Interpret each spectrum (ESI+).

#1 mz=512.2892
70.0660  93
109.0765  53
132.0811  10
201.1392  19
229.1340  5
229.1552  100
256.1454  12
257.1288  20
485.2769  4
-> Fragment formulas: 229.1552 C11H21N2O3+, 109.0765 C6H9N2+, 70.0660 C4H8N+. C27H38N5O5+; most likely C27H37N5O5 as [M+H]+. No structure assigned. Elutes at 12.1 min.

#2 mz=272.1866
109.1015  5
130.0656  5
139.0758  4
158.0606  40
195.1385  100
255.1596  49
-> Assigned ions: 255.1596 C14H23O4+, 195.1385 C12H19O2+, 139.0758 C8H11O2+, 109.1015 C8H13+. C14H26NO4+; most likely C14H22O4 as [M+NH4]+. No structure assigned. Elutes at 12.2 min.

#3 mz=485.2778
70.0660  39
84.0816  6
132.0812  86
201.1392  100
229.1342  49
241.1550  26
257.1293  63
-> Peaks explained: 201.1392 C13H17N2+, 132.0812 C9H10N+. The ion is C26H37N4O5+. Elutes at 12.4 min.

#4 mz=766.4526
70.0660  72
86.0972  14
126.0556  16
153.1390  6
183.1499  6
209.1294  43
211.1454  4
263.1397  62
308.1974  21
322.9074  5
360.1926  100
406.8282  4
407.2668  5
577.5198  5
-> C40H60N7O8+; most likely C40H59N7O8 as [M+H]+. No structure assigned. Elutes at 11.8 min.

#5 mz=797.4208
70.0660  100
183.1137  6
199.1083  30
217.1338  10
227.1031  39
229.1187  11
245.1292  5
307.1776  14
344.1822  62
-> Unknown. Elutes at 11.7 min.

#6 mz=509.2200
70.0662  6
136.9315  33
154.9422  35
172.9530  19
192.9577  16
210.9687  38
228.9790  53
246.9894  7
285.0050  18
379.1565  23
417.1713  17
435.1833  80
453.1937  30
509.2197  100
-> No confident match or formula. Elutes at 13.3 min.

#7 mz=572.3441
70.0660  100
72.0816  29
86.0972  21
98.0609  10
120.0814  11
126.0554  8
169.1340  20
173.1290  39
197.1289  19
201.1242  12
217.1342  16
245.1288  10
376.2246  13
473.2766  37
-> Fragments: 473.2766 C25H37N4O5+, 173.1290 C8H17N2O2+, 72.0816 C4H10N+, 70.0660 C4H8N+. C30H46N5O6+; most likely C30H45N5O6 as [M+H]+. No structure assigned. Elutes at 11.6 min.
Possible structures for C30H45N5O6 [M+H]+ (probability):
CC(C)CC(NC(=O)C(Cc1ccccc1)NC(=O)C1CCCN1C(=O)C1CCCN1C(=O)C(N)C(C)C)C(=O)O: 0.60
other: 0.40

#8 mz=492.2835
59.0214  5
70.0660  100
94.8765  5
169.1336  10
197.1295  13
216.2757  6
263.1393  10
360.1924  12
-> No confident match or formula. Elutes at 12.6 min.

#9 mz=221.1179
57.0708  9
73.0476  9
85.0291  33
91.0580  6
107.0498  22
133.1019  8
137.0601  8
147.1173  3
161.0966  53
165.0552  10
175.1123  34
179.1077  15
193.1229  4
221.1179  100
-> Fragments: 175.1123 C12H15O+, 161.0966 C11H13O+, 107.0498 C7H7O+, 85.0291 C4H5O2+. The ion is C13H17O3+. Elutes at 13.3 min.

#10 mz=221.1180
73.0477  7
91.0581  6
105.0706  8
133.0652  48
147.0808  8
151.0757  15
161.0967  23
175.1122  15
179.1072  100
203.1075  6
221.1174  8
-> The ion is C13H17O3+. Elutes at 12.5 min.

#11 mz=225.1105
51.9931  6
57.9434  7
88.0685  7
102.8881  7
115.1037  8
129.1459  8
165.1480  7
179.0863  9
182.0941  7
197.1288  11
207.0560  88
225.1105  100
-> No annotation. Elutes at 12.2 min.

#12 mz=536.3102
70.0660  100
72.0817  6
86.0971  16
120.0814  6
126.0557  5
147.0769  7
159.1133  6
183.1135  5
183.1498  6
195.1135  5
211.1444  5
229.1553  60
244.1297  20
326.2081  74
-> C26H42N5O7+; most likely C26H41N5O7 as [M+H]+. No structure assigned. Likely class: Polypeptides. Elutes at 11.0 min.
Possible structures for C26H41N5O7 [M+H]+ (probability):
CC(C)CC(NC(=O)C1CCCN1C(=O)C1CCCN1C(=O)C(NC(=O)C1CCC(=O)N1)C(C)C)C(=O)O (in silico): 0.08
CCC(C)C(NC(=O)C1CCCN1C(=O)C1CCCN1C(=O)C(NC(=O)C1CCC(=O)N1)C(C)C)C(=O)O (in silico): 0.05
other: 0.87

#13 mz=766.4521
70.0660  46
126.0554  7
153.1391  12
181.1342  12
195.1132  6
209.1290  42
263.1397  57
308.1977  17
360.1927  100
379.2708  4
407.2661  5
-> C40H60N7O8+; most likely C40H59N7O8 as [M+H]+. No structure assigned. Elutes at 12.2 min.

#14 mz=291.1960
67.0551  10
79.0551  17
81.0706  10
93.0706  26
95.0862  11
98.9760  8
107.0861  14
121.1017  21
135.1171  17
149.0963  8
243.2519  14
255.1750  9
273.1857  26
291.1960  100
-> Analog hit: FA 18:3;O | [M+H-H2O]+ | delta +13.9793 | +O -H2. (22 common, 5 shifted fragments) That gives C18H27O3+. Treat the relationship as a lead only. Elutes at 13.6 min.

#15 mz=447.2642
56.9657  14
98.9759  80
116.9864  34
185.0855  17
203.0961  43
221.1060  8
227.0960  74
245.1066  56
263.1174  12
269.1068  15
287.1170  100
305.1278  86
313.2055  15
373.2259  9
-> Unassigned. Elutes at 12.8 min.

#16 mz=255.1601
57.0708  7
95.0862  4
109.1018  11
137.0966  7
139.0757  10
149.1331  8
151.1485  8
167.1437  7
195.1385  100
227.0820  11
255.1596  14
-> Fragment formulas: 195.1385 C12H19O2+, 109.1018 C8H13+. C14H23O4+; most likely C14H22O4 as [M+H]+. No structure assigned. Elutes at 12.1 min.

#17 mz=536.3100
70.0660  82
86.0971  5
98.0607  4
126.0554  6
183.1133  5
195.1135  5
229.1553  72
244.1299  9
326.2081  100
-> C26H42N5O7+; most likely C26H41N5O7 as [M+H]+. No structure assigned. Likely class: Polypeptides. Elutes at 11.4 min.
Possible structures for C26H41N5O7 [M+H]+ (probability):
CC(C)CC(NC(=O)C1CCCN1C(=O)C1CCCN1C(=O)C(NC(=O)C1CCC(=O)N1)C(C)C)C(=O)O (in silico): 0.08
CCC(C)C(NC(=O)C1CCCN1C(=O)C1CCCN1C(=O)C(NC(=O)C1CCC(=O)N1)C(C)C)C(=O)O (in silico): 0.05
other: 0.87

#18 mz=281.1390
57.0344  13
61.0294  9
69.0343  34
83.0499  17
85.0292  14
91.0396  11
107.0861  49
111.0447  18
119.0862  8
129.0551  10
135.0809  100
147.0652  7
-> Assigned ions: 135.0809 C9H11O+, 111.0447 C6H7O2+, 107.0861 C8H11+, 85.0292 C4H5O2+, 83.0499 C5H7O+, 69.0343 C4H5O+. The ion is C15H21O5+. Elutes at 13.3 min.
Possible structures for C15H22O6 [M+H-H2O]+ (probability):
Cc1ccc(C2OC(CO)C(O)C(C(O)CO)O2)cc1C: 0.27
Cc1ccc(C2OCC(O)C(C(O)C(O)CO)O2)cc1C: 0.09
Cc1ccc(C2OCC(O)C(C(O)C(O)CO)O2)c(C)c1: 0.07
other: 0.57

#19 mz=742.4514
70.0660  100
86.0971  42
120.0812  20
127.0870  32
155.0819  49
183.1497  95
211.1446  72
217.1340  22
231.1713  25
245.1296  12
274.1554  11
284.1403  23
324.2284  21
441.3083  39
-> Fragments: 441.3083 C22H41N4O5+, 211.1446 C11H19N2O2+, 183.1497 C10H19N2O+, 155.0819 C7H11N2O2+, 86.0971 C5H12N+, 70.0660 C4H8N+. C38H60N7O8+; most likely C38H59N7O8 as [M+H]+. No structure assigned. Elutes at 11.1 min.
Possible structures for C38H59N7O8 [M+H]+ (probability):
CCC(C)C(NC(=O)C(NC(=O)C1CCCN1C(=O)C(Cc1ccccc1)NC(=O)C1CCCN1C(=O)CN)C(C)CC)C(=O)NC(C(=O)O)C(C)C: 0.48
CCC(C)C(NC(=O)C1CCCN1C(=O)C(Cc1ccccc1)NC(=O)C1CCCN1C(=O)CN)C(=O)NC(CC(C)C)C(=O)NC(C(=O)O)C(C)C: 0.12
other: 0.40

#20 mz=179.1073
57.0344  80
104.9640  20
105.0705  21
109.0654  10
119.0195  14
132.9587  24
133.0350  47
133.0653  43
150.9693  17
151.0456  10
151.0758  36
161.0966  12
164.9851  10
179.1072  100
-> Assigned ions: 151.0758 C9H11O2+, 133.0653 C9H9O+, 57.0344 C3H5O+. C11H15O2+; most likely C11H14O2 as [M+H]+. No structure assigned. Elutes at 12.3 min.

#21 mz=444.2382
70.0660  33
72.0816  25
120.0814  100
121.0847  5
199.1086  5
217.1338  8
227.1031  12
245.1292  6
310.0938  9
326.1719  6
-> Unassigned. Elutes at 10.9 min.

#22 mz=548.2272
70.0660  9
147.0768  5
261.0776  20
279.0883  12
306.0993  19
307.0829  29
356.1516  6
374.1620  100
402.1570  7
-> Unassigned. Elutes at 12.9 min.

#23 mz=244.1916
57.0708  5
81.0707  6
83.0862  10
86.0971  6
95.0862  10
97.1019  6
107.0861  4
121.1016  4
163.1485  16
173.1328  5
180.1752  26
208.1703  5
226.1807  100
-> C13H26NO3+; most likely C13H25NO3 as [M+H]+. No structure assigned. Likely class: Fatty Acyls. Elutes at 12.4 min.
Possible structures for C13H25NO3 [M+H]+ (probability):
13-amino-13-oxotridecanoic acid, NC(=O)CCCCCCCCCCCC(=O)O (in silico): 0.21
other: 0.79

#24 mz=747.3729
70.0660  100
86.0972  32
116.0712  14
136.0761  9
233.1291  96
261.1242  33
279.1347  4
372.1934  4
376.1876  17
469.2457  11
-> Fragment formulas: 376.1876 C19H26N3O5+, 261.1242 C14H17N2O3+, 233.1291 C13H17N2O2+, 116.0712 C5H10NO2+, 86.0972 C5H12N+, 70.0660 C4H8N+. C39H51N6O9+; most likely C39H50N6O9 as [M+H]+. No structure assigned. Elutes at 10.9 min.
Possible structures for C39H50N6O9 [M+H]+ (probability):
CC(C)CC(NC(=O)C(Cc1ccccc1)NC(=O)C1CCC(=O)N1)C(=O)N1CCCC1C(=O)NC(Cc1ccc(O)cc1)C(=O)N1CCCC1C(=O)O (in silico): 0.10
other: 0.90

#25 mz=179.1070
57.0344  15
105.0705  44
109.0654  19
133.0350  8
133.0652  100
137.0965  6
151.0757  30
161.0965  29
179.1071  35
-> Fragments: 161.0965 C11H13O+, 151.0757 C9H11O2+, 133.0652 C9H9O+, 109.0654 C7H9O+, 105.0705 C8H9+, 57.0344 C3H5O+. C11H15O2+; most likely C11H14O2 as [M+H]+. No structure assigned. Elutes at 12.8 min.

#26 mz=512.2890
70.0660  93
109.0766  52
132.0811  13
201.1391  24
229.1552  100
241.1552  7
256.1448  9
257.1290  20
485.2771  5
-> Fragment formulas: 257.1290 C15H17N2O2+, 229.1552 C11H21N2O3+, 201.1391 C13H17N2+, 132.0811 C9H10N+, 109.0766 C6H9N2+, 70.0660 C4H8N+. C27H38N5O5+; most likely C27H37N5O5 as [M+H]+. No structure assigned. Elutes at 12.4 min.

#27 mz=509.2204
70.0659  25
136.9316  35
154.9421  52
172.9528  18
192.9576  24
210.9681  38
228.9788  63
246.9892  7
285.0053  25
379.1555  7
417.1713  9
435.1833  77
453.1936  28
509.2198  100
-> Unknown. Elutes at 12.6 min.

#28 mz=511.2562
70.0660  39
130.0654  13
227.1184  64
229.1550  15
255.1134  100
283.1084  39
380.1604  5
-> C27H35N4O6+; most likely C27H34N4O6 as [M+H]+. No structure assigned. Elutes at 11.3 min.

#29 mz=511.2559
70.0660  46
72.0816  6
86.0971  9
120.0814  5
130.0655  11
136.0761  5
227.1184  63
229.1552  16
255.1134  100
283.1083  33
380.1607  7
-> C27H35N4O6+; most likely C27H34N4O6 as [M+H]+. No structure assigned. Elutes at 10.9 min.

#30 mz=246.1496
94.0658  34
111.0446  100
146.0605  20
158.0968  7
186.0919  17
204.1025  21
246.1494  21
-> C15H20NO2+; most likely C15H19NO2 as [M+H]+. No structure assigned. Elutes at 13.1 min.

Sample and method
Organism: Pseudomonas vranovensis
MS platform: Q Exactive
Preparation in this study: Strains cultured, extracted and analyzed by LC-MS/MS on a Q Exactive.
Run details: strain: T-26
Study: Tiny Earth JGI strains Batch 1
